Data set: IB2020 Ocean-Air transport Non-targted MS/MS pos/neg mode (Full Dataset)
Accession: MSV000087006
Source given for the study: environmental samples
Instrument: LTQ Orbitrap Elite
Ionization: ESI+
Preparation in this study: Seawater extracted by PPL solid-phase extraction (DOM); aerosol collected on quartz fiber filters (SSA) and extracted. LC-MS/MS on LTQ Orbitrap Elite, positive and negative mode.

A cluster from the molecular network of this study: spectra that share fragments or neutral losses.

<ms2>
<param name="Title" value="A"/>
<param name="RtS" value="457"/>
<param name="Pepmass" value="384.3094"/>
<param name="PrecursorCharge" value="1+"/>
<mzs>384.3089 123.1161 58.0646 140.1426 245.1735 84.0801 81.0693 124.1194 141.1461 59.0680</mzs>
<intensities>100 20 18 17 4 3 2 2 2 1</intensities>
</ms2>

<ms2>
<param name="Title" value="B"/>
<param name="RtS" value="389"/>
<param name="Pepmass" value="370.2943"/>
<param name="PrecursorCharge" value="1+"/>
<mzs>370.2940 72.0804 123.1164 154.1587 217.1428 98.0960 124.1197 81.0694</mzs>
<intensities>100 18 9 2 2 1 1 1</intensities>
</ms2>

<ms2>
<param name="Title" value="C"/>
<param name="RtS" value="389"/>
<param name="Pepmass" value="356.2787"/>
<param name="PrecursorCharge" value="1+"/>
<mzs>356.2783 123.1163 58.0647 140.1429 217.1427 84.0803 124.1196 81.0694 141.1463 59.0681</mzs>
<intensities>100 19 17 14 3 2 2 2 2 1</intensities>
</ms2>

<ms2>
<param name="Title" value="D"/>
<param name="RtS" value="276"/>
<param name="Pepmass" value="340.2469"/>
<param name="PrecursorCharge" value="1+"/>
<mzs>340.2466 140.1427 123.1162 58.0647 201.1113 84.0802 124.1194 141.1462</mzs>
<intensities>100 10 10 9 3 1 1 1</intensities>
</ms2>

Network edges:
C to B: +14.0156, +CH2
C to A: +28.0308, +C2H4
D to C: +16.0318, +CH4

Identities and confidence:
B: Level 3: C21H39NO4 | [M+H]+ | Methyl 1,2,2,6,6-pentamethyl-4-piperidinyl sebacate or isomer | COC(=O)CCCCCCCCC(=O)OC1CC(C)(C)N(C)C(C)(C)C1
C: Ion formula C20H38NO4+; adduct and structure open. Class: Fatty Acyls.
A: Ion formula C22H42NO4+; adduct and structure open. Class: Fatty Acyls.
D: Ion formula C19H34NO4+; adduct and structure open.
